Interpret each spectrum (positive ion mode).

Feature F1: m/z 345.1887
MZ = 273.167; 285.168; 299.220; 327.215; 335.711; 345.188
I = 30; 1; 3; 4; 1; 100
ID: C15H30NaO7+; most likely C15H30O7 as [M+Na]+. No structure assigned. Retention time: 338 s.
Ranked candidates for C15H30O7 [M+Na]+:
- CCCCOCCOCCOCCOCCOCCC(=O)O, p=0.46
- CC(O)COC(C)COC(C)COC(C)COCCC(=O)O, p=0.04
- not listed, p=0.50
Fragment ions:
- 345.188 C15H30NaO7+ (precursor)
- 273.167 C12H26NaO5+ (C3H4O2 lost)

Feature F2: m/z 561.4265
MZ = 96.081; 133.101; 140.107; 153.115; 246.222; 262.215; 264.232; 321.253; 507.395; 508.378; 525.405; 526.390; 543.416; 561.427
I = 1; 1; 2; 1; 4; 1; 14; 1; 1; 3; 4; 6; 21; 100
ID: Composition C33H57N2O5+; not identified further. Retention time: 338 s.
Fragment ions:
- 561.427 C33H57N2O5+ (precursor)
- 543.416 C33H55N2O4+ (H2O lost)
- 526.390 C33H52NO4+ (H2O + NH3 lost)
- 525.405 C33H53N2O3+ (2 H2O lost)
- 508.378 C33H50NO3+ (2 H2O + NH3 lost)
- 321.253 C19H33N2O2+
- 264.232 C17H30NO+
- 246.222 C17H28N+
- 140.107 C8H14NO+
- 96.081 C6H10N+

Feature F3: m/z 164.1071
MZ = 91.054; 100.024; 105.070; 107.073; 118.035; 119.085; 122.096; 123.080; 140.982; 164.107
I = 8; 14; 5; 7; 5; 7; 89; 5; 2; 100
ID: C10H14NO+; most likely C10H13NO as [M+H]+. No structure assigned. Likely class: Benzene and substituted derivatives. Retention time: 340 s.
Ranked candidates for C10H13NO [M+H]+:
- N-(2,4-Dimethylphenyl)acetamide, CC(=O)Nc1ccc(C)cc1C, p=0.06
- N-(2,6-Dimethylphenyl)acetamide, CC(=O)Nc1c(C)cccc1C, p=0.05
- not listed, p=0.89
Fragment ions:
- 164.107 C10H14NO+ (precursor)
- 123.080 C8H11O+ (C2H3N lost)
- 122.096 C8H12N+ (C2H2O lost)
- 119.085 C9H11+ (CH3NO lost)
- 105.070 C8H9+ (C2H5NO lost)
- 91.054 C7H7+ (C3H7NO lost)

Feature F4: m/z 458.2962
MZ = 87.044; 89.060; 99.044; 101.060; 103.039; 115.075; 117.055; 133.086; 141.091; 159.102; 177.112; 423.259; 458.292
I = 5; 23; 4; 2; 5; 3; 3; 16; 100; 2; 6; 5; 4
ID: C20H44NO10+; most likely C20H40O10 as [M+NH4]+. No structure assigned. Retention time: 340 s.
Fragment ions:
- 458.292 C20H44NO10+ (precursor)
- 423.259 C20H39O9+ (H2O + NH3 lost)
- 177.112 C8H17O4+
- 141.091 C8H13O2+
- 133.086 C6H13O3+
- 103.039 C4H7O3+
- 99.044 C5H7O2+
- 89.060 C4H9O2+
- 87.044 C4H7O2+

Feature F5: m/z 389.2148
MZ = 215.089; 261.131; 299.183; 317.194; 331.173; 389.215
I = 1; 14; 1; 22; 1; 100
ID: C17H34NaO8+; most likely C17H34O8 as [M+Na]+. No structure assigned. Retention time: 343 s.
Ranked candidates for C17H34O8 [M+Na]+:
- CCCCOCCOCCOCCOCCOCCOCCC(=O)O, p=0.48
- CCCCOC(=O)CCOCCOCCOCCOCCOCCO, p=0.05
- C=CCOCCOCCOCCOCCOCCOCCOCCO, p=0.04
- not listed, p=0.43
Fragment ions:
- 389.215 C17H34NaO8+ (precursor)
- 331.173 C14H28NaO7+ (C3H6O lost)
- 317.194 C14H30NaO6+ (C3H4O2 lost)
- 299.183 C14H28NaO5+ (C3H6O3 lost)
- 261.131 C10H22NaO6+ (C7H12O2 lost)

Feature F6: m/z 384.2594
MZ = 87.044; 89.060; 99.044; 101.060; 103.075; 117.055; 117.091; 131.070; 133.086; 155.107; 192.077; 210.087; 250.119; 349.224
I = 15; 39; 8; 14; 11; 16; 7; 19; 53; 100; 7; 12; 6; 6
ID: C17H38NO8+; most likely C17H34O8 as [M+NH4]+. No structure assigned. Retention time: 343 s.
Ranked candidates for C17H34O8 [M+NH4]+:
- CCCCOC(=O)CCOCCOCCOCCOCCOCCO, p=0.14
- not listed, p=0.86
Fragment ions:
- 155.107 C9H15O2+
- 133.086 C6H13O3+
- 131.070 C6H11O3+
- 117.091 C6H13O2+
- 117.055 C5H9O3+
- 103.075 C5H11O2+
- 101.060 C5H9O2+
- 99.044 C5H7O2+
- 89.060 C4H9O2+
- 87.044 C4H7O2+

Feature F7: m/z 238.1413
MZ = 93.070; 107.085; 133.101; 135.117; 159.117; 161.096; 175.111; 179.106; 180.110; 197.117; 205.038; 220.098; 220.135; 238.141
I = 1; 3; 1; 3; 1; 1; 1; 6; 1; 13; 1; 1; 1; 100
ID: C11H21NNaO3+; most likely C11H21NO3 as [M+Na]+. No structure assigned. Another ion of the same compound would help confirm this. Retention time: 347 s.
Fragment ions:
- 238.141 C11H21NNaO3+ (precursor)
- 197.117 C11H17O3+ (H4NNa lost)
- 179.106 C11H15O2+ (H6NNaO lost)
- 161.096 C11H13O+ (H8NNaO2 lost)
- 135.117 C10H15+ (CH6NNaO3 lost)
- 133.101 C10H13+ (CH8NNaO3 lost)
- 107.085 C8H11+ (C3H10NNaO3 lost)
- 93.070 C7H9+ (C4H12NNaO3 lost)

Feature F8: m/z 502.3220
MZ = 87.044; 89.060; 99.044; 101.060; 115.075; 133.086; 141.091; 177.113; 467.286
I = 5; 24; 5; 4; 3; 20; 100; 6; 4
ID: C22H48NO11+; most likely C22H44O11 as [M+NH4]+. No structure assigned. Retention time: 348 s.
Fragment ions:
- 177.113 C8H17O4+
- 141.091 C8H13O2+
- 133.086 C6H13O3+
- 101.060 C5H9O2+
- 99.044 C5H7O2+
- 89.060 C4H9O2+
- 87.044 C4H7O2+

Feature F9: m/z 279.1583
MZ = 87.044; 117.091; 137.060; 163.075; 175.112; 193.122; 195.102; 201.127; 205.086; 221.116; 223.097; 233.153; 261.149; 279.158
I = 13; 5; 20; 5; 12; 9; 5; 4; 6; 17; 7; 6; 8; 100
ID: Composition C16H23O4+; not identified further. Retention time: 349 s.
Fragment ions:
- 279.158 C16H23O4+ (precursor)
- 261.149 C16H21O3+ (H2O lost)
- 233.153 C15H21O2+ (CH2O2 lost)
- 223.097 C12H15O4+ (C4H8 lost)
- 205.086 C12H13O3+ (C4H10O lost)
- 201.127 C14H17O+ (C2H6O3 lost)
- 195.102 C11H15O3+ (C5H8O lost)
- 193.122 C12H17O2+ (C4H6O2 lost)
- 175.112 C12H15O+ (C4H8O3 lost)
- 163.075 C10H11O2+ (C6H12O2 lost)
- 137.060 C8H9O2+ (C8H14O2 lost)
- 117.091 C6H13O2+ (C10H10O2 lost)
- 87.044 C4H7O2+ (C12H16O2 lost)

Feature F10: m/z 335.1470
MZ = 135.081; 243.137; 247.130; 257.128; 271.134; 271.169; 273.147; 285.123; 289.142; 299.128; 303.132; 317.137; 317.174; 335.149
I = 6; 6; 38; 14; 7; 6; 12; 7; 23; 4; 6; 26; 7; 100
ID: C16H24NaO6+; most likely C16H24O6 as [M+Na]+. No structure assigned. Retention time: 350 s.
Fragment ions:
- 335.149 C16H24NaO6+ (precursor)
- 289.142 C15H22NaO4+ (CH2O2 lost)
- 273.147 C15H22NaO3+ (CH2O3 lost)
- 247.130 C13H20NaO3+ (C3H4O3 lost)
- 243.137 C16H19O2+ (H5NaO4 lost)
- 135.081 C9H11O+

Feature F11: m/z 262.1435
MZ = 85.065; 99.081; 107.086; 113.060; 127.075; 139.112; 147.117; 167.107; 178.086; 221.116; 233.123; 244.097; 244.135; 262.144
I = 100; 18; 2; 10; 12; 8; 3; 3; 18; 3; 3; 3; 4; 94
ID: Composition C15H20NO3+; not identified further. Retention time: 356 s.
Fragment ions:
- 262.144 C15H20NO3+ (precursor)
- 178.086 C10H12NO2+ (C5H8O lost)
- 139.112 C9H15O+ (C6H5NO2 lost)
- 127.075 C7H11O2+ (C8H9NO lost)
- 113.060 C6H9O2+ (C9H11NO lost)
- 99.081 C6H11O+ (C9H9NO2 lost)
- 85.065 C5H9O+ (C10H11NO2 lost)

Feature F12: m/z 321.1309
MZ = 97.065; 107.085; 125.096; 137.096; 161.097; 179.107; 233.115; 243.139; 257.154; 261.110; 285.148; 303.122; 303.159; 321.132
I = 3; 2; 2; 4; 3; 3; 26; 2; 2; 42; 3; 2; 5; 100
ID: C15H22NaO6+; most likely C15H22O6 as [M+Na]+. No structure assigned. Retention time: 357 s.
Fragment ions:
- 321.132 C15H22NaO6+ (precursor)
- 261.110 C13H18NaO4+ (C2H4O2 lost)
- 233.115 C12H18NaO3+ (C3H4O3 lost)
- 179.107 C11H15O2+ (C4H7NaO4 lost)
- 161.097 C11H13O+ (C4H9NaO5 lost)
- 137.096 C9H13O+ (C6H9NaO5 lost)
- 125.096 C8H13O+ (C7H9NaO5 lost)
- 107.085 C8H11+
- 97.065 C6H9O+

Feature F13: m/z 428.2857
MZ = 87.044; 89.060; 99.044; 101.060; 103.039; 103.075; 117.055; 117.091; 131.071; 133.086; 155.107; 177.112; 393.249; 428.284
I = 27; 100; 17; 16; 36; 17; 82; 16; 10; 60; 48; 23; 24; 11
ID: C19H42NO9+; most likely C19H38O9 as [M+NH4]+. No structure assigned. Retention time: 362 s.
Fragment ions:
- 428.284 C19H42NO9+ (precursor)
- 393.249 C19H37O8+ (H2O + NH3 lost)
- 177.112 C8H17O4+
- 155.107 C9H15O2+
- 133.086 C6H13O3+
- 131.071 C6H11O3+
- 117.091 C6H13O2+
- 117.055 C5H9O3+
- 103.075 C5H11O2+
- 103.039 C4H7O3+
- 101.060 C5H9O2+
- 99.044 C5H7O2+
- 89.060 C4H9O2+
- 87.044 C4H7O2+

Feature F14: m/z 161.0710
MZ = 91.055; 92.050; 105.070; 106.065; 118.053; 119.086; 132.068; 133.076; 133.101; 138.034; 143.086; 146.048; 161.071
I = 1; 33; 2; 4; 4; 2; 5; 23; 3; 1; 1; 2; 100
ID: C9H9N2O+; most likely C9H8N2O as [M+H]+. No structure assigned. Retention time: 363 s.
Fragment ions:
- 161.071 C9H9N2O+ (precursor)
- 133.076 C8H9N2+ (CO lost)
- 132.068 C8H8N2+•
- 118.053 C7H6N2+•
- 106.065 C7H8N+ (C2HNO lost)
- 105.070 C8H9+ (CN2O lost)
- 92.050 C6H6N+ (C3H3NO lost)

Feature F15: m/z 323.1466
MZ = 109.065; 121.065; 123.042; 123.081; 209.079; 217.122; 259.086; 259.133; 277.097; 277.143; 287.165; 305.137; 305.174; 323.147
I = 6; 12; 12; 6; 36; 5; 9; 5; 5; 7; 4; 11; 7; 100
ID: Composition C15H24NaO6+; not identified further. Retention time: 364 s.
Fragment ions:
- 323.147 C15H24NaO6+ (precursor)
- 305.137 C15H22NaO5+ (H2O lost)
- 217.122 C14H17O2+ (CH7NaO4 lost)
- 209.079 C9H14NaO4+ (C6H10O2 lost)
- 123.081 C8H11O+
- 123.042 C5H8NaO2+
- 121.065 C8H9O+
- 109.065 C7H9O+

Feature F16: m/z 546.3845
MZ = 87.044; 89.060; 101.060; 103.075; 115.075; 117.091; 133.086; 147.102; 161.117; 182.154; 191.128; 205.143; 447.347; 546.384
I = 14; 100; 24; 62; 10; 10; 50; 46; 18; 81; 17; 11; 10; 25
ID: Composition C25H56NO11+; not identified further. Likely class: Organooxygen compounds. Retention time: 367 s.
Fragment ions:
- 546.384 C25H56NO11+ (precursor)
- 205.143 C10H21O4+
- 191.128 C9H19O4+
- 182.154 C11H20NO+
- 161.117 C8H17O3+
- 147.102 C7H15O3+
- 133.086 C6H13O3+
- 117.091 C6H13O2+
- 115.075 C6H11O2+
- 103.075 C5H11O2+
- 101.060 C5H9O2+
- 89.060 C4H9O2+
- 87.044 C4H7O2+

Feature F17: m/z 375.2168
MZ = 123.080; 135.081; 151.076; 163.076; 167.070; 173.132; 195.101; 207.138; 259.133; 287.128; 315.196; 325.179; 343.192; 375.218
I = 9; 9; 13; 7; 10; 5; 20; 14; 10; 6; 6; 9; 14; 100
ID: Composition C22H31O5+; not identified further. Likely class: Prenol lipids. Retention time: 369 s.
Ranked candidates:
- COC1=CC(C)C2CC3OC(=O)CC4C(C)=C(OC)CC(C2(C)C1=O)C34C as [M+H]+, p=0.20
- Nigakilactone B, COC1=CC(C)C2CC3OC(=O)CC4C(C)C(OC)C(O)C(C2(C)C1=O)C34C as [M+H-H2O]+, p=0.13
- not listed, p=0.67
Fragment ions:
- 375.218 C22H31O5+ (precursor)
- 315.196 C20H27O3+ (C2H4O2 lost)
- 287.128 C17H19O4+ (C5H12O lost)
- 259.133 C16H19O3+ (C6H12O2 lost)
- 207.138 C13H19O2+ (C9H12O3 lost)
- 195.101 C11H15O3+ (C11H16O2 lost)
- 173.132 C13H17+
- 167.070 C9H11O3+
- 163.076 C10H11O2+
- 151.076 C9H11O2+
- 135.081 C9H11O+
- 123.080 C8H11O+

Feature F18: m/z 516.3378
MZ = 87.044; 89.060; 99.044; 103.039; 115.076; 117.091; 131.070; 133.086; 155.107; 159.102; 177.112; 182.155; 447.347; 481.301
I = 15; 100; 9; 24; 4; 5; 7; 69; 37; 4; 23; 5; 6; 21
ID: C23H50NO11+; most likely C23H46O11 as [M+NH4]+. No structure assigned. Retention time: 379 s.
Ranked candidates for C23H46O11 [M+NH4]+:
- C=CCOCCOCCOCCOCCOCCOCCOCCOCCOCCOCCO, p=0.22
- not listed, p=0.78
Fragment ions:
- 481.301 C23H45O10+ (H2O + NH3 lost)
- 182.155 C11H20NO+
- 177.112 C8H17O4+
- 155.107 C9H15O2+
- 133.086 C6H13O3+
- 131.070 C6H11O3+
- 117.091 C6H13O2+
- 103.039 C4H7O3+
- 99.044 C5H7O2+
- 89.060 C4H9O2+
- 87.044 C4H7O2+

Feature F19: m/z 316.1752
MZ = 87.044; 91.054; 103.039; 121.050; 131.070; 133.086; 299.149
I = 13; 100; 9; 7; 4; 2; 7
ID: C15H26NO6+; most likely C15H22O6 as [M+NH4]+. No structure assigned. Likely class: Benzene and substituted derivatives. Retention time: 383 s.
Ranked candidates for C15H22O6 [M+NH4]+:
- benzyl 2-[2-[2-(2-hydroxyethoxy)ethoxy]ethoxy]acetate, O=C(COCCOCCOCCO)OCc1ccccc1, p=0.18
- 2-[2-[2-(2-phenylmethoxyethoxy)ethoxy]ethoxy]acetic acid, O=C(O)COCCOCCOCCOCc1ccccc1, p=0.18
- not listed, p=0.64
Fragment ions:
- 299.149 C15H23O6+ (NH3 lost)
- 121.050 C4H9O4+ (C11H17NO2 lost)
- 103.039 C4H7O3+
- 91.054 C7H7+
- 87.044 C4H7O2+

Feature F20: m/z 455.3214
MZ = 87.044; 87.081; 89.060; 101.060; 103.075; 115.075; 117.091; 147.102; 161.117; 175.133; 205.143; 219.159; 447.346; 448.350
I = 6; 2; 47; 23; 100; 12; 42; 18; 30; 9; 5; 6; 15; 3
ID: C22H47O9+; most likely C22H46O9 as [M+H]+. No structure assigned. Likely class: Organooxygen compounds. Retention time: 387 s.
Ranked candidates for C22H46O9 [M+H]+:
- OCCCOCCCOCCCOCCCOCCCOCCCOCCOCCO (in silico), p=0.06
- CC(CO)OCC(C)OCC(C)OCC(C)OCC(C)OCC(C)OCCOCCO (in silico), p=0.05
- not listed, p=0.89
Fragment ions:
- 219.159 C11H23O4+
- 205.143 C10H21O4+
- 175.133 C9H19O3+
- 161.117 C8H17O3+
- 147.102 C7H15O3+
- 117.091 C6H13O2+
- 115.075 C6H11O2+
- 103.075 C5H11O2+
- 101.060 C5H9O2+
- 89.060 C4H9O2+
- 87.044 C4H7O2+

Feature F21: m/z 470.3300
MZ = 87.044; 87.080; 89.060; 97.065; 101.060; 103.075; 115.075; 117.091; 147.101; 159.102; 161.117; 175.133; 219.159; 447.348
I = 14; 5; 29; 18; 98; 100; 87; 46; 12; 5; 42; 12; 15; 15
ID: Ion C26H48NO4S+; neutral C26H47NO4S, RDBE 4; structure open. Retention time: 396 s.
Fragment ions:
- 219.159 C11H23O4+
- 175.133 C9H19O3+
- 161.117 C8H17O3+
- 159.102 C8H15O3+
- 147.101 C7H15O3+
- 117.091 C6H13O2+
- 115.075 C6H11O2+
- 103.075 C5H11O2+
- 101.060 C5H9O2+
- 97.065 C6H9O+
- 87.080 C5H11O+
- 87.044 C4H7O2+

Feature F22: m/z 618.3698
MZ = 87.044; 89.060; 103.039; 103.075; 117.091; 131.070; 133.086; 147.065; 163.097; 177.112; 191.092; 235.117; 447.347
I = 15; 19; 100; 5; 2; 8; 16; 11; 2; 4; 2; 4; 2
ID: C27H56NO14+; most likely C27H52O14 as [M+NH4]+. No structure assigned. Likely class: Carboxylic acids and derivatives. Retention time: 399 s.
Fragment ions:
- 235.117 C10H19O6+
- 177.112 C8H17O4+
- 147.065 C6H11O4+
- 133.086 C6H13O3+
- 131.070 C6H11O3+
- 103.075 C5H11O2+
- 103.039 C4H7O3+
- 89.060 C4H9O2+
- 87.044 C4H7O2+

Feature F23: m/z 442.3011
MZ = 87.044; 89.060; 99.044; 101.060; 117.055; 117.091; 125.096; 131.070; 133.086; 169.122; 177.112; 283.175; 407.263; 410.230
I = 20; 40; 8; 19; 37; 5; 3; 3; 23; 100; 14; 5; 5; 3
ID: C20H44NO9+; most likely C20H40O9 as [M+NH4]+. No structure assigned. Retention time: 400 s.
Fragment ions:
- 407.263 C20H39O8+ (H2O + NH3 lost)
- 283.175 C12H27O7+ (C8H17NO2 lost)
- 177.112 C8H17O4+
- 169.122 C10H17O2+
- 133.086 C6H13O3+
- 117.091 C6H13O2+
- 117.055 C5H9O3+
- 101.060 C5H9O2+
- 99.044 C5H7O2+
- 89.060 C4H9O2+
- 87.044 C4H7O2+

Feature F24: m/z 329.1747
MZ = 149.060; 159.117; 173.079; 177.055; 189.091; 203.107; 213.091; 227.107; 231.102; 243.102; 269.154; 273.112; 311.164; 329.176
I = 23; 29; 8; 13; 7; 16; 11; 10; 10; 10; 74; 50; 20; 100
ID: Composition C20H25O4+; not identified further. Retention time: 401 s.
Fragment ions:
- 329.176 C20H25O4+ (precursor)
- 311.164 C20H23O3+ (H2O lost)
- 273.112 C16H17O4+ (C4H8 lost)
- 269.154 C18H21O2+ (C2H4O2 lost)
- 243.102 C15H15O3+ (C5H10O lost)
- 231.102 C14H15O3+ (C6H10O lost)
- 227.107 C15H15O2+ (C5H10O2 lost)
- 213.091 C14H13O2+ (C6H12O2 lost)
- 203.107 C13H15O2+ (C7H10O2 lost)
- 189.091 C12H13O2+ (C8H12O2 lost)
- 177.055 C10H9O3+ (C10H16O lost)
- 159.117 C12H15+ (C8H10O4 lost)
- 149.060 C9H9O2+ (C11H16O2 lost)

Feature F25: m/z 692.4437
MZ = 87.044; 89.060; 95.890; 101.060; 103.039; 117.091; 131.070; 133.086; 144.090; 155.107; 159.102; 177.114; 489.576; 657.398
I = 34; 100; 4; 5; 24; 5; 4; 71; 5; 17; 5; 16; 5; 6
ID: C31H66NO15+; most likely C31H62O15 as [M+NH4]+. No structure assigned. Retention time: 401 s.
Ranked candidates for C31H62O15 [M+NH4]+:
- C=CCOCCOCCOCCOCCOCCOCCOCCOCCOCCOCCOCCOCCOCCOCCO, p=0.26
- CC(C)(C)OC(=O)CCOCCOCCOCCOCCOCCOCCOCCOCCOCCOCCOCCOCCO, p=0.20
- COC(=O)CCOCCOCCOCCOCCOCCOCCOCCOCCOCCOCCOCCOCCOC(C)C, p=0.05
- not listed, p=0.49
Fragment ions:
- 159.102 C8H15O3+
- 155.107 C9H15O2+
- 133.086 C6H13O3+
- 131.070 C6H11O3+
- 117.091 C6H13O2+
- 103.039 C4H7O3+
- 101.060 C5H9O2+
- 89.060 C4H9O2+
- 87.044 C4H7O2+

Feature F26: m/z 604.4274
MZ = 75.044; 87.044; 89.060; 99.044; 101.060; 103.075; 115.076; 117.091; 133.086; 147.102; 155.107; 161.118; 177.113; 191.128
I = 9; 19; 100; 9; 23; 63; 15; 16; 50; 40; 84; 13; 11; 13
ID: C28H62NO12+; most likely C28H58O12 as [M+NH4]+. No structure assigned. Likely class: Organooxygen compounds. Retention time: 403 s.
Fragment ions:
- 191.128 C9H19O4+
- 177.113 C8H17O4+
- 161.118 C8H17O3+
- 155.107 C9H15O2+
- 147.102 C7H15O3+
- 133.086 C6H13O3+
- 117.091 C6H13O2+
- 115.076 C6H11O2+
- 103.075 C5H11O2+
- 101.060 C5H9O2+
- 99.044 C5H7O2+
- 89.060 C4H9O2+
- 87.044 C4H7O2+
- 75.044 C3H7O2+

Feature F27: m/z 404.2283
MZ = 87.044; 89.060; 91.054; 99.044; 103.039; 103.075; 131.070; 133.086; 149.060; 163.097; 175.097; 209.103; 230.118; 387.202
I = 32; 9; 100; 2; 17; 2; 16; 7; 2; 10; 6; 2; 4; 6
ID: C19H34NO8+; most likely C19H30O8 as [M+NH4]+. No structure assigned. Likely class: Benzene and substituted derivatives. Retention time: 403 s.
Ranked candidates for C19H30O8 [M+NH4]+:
- O=C(COCCOCCOCCOCCOCCO)OCc1ccccc1, p=0.34
- O=C(O)COCCOCCOCCOCCOCCOCc1ccccc1, p=0.28
- not listed, p=0.38
Fragment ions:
- 387.202 C19H31O8+ (NH3 lost)
- 175.097 C8H15O4+
- 163.097 C7H15O4+
- 133.086 C6H13O3+
- 131.070 C6H11O3+
- 103.039 C4H7O3+
- 91.054 C7H7+
- 89.060 C4H9O2+
- 87.044 C4H7O2+

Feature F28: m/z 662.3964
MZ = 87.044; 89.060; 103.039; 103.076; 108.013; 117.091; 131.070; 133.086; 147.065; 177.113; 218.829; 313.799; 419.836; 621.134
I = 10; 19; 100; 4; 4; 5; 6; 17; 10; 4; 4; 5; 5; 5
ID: C29H60NO15+; most likely C29H56O15 as [M+NH4]+. No structure assigned. Likely class: Carboxylic acids and derivatives. Retention time: 404 s.
Fragment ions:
- 177.113 C8H17O4+
- 147.065 C6H11O4+
- 133.086 C6H13O3+
- 131.070 C6H11O3+
- 117.091 C6H13O2+
- 103.039 C4H7O3+
- 89.060 C4H9O2+
- 87.044 C4H7O2+

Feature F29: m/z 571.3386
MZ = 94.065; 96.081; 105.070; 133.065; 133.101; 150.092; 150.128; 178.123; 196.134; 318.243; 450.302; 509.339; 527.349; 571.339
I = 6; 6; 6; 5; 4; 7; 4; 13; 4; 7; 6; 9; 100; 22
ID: C32H47N2O7+; most likely C32H46N2O7 as [M+H]+. No structure assigned. Retention time: 405 s.
Fragment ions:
- 571.339 C32H47N2O7+ (precursor)
- 527.349 C31H47N2O5+ (CO2 lost)
- 509.339 C31H45N2O4+ (CH2O3 lost)
- 450.302 C29H40NO3+ (C3H7NO4 lost)
- 318.243 C20H32NO2+
- 196.134 C11H18NO2+
- 178.123 C11H16NO+
- 150.128 C10H16N+
- 150.092 C9H12NO+
- 133.101 C10H13+
- 133.065 C9H9O+
- 105.070 C8H9+
- 96.081 C6H10N+
- 94.065 C6H8N+

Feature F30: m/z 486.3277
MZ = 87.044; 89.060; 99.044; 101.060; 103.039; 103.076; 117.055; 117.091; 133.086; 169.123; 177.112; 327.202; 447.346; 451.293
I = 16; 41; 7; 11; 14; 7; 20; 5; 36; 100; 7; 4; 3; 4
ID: C22H48NO10+; most likely C22H44O10 as [M+NH4]+. No structure assigned. Retention time: 406 s.
Fragment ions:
- 177.112 C8H17O4+
- 169.123 C10H17O2+
- 133.086 C6H13O3+
- 117.091 C6H13O2+
- 117.055 C5H9O3+
- 103.076 C5H11O2+
- 103.039 C4H7O3+
- 101.060 C5H9O2+
- 99.044 C5H7O2+
- 89.060 C4H9O2+
- 87.044 C4H7O2+

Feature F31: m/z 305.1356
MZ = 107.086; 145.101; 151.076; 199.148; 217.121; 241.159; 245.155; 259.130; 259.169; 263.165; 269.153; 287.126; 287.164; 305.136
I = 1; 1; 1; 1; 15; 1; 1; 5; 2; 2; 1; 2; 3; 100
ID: C15H22NaO5+; most likely C15H22O5 as [M+Na]+. No structure assigned. Retention time: 408 s.
Ranked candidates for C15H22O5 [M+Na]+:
- artemisinin, CC1CCC2C(C)C(=O)OC3OC4(C)CCC1C32OO4, p=0.19
- CC(=O)C1CCC(C)C2CCC3(C)OC(OC=O)C12O3, p=0.08
- CC1CCC2(O)C(C)(O)C(=O)OC23CC(C)(C)C2OC123, p=0.04
- not listed, p=0.69
Fragment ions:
- 305.136 C15H22NaO5+ (precursor)
- 287.126 C15H20NaO4+ (H2O lost)
- 259.130 C14H20NaO3+ (CH2O2 lost)
- 217.121 C12H18NaO2+ (C3H4O3 lost)
- 151.076 C9H11O2+ (C6H11NaO3 lost)
- 145.101 C11H13+ (C4H9NaO5 lost)
- 107.086 C8H11+ (C7H11NaO5 lost)

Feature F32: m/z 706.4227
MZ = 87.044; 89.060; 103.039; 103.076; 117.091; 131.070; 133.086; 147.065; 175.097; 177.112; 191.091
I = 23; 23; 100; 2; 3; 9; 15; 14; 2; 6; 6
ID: C31H64NO16+; most likely C31H60O16 as [M+NH4]+. No structure assigned. Likely class: Carboxylic acids and derivatives. Retention time: 408 s.
Ranked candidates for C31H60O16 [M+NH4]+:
- COC(=O)COCCOCCOCCOCCOCCOCCOCCOCCOCCOCCOCCOCC(=O)OC(C)(C)C, p=0.11
- CC(C)(C)OC(=O)CCOCCOCCOCCOCCOCCOCCOCCOCCOCCOCCOCCOCC(=O)O, p=0.07
- not listed, p=0.82
Fragment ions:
- 191.091 C8H15O5+
- 177.112 C8H17O4+
- 147.065 C6H11O4+
- 133.086 C6H13O3+
- 131.070 C6H11O3+
- 103.039 C4H7O3+
- 89.060 C4H9O2+
- 87.044 C4H7O2+

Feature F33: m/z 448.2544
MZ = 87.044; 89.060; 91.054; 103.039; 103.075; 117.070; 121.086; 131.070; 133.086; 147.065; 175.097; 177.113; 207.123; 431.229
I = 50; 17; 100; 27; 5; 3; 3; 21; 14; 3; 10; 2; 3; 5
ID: C21H38NO9+; most likely C21H34O9 as [M+NH4]+. No structure assigned. Likely class: Benzene and substituted derivatives. Retention time: 410 s.
Ranked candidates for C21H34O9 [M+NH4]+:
- O=C(O)COCCOCCOCCOCCOCCOCCOCc1ccccc1, p=0.29
- O=C(COCCOCCOCCOCCOCCOCCO)OCc1ccccc1 (in silico), p=0.09
- not listed, p=0.62
Fragment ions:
- 431.229 C21H35O9+ (NH3 lost)
- 175.097 C8H15O4+
- 133.086 C6H13O3+
- 131.070 C6H11O3+
- 103.075 C5H11O2+
- 103.039 C4H7O3+
- 91.054 C7H7+
- 89.060 C4H9O2+
- 87.044 C4H7O2+

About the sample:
Organism or sample type: Pseudo-nitzschia subpacifica
Acquired on: Q-Exactive
Preparation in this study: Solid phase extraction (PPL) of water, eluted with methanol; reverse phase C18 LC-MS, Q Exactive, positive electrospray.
Sample: extract: unfiltered; material: culture dissolved organic matter
Data set: Pseudonitzschia Metabolomes
Keywords: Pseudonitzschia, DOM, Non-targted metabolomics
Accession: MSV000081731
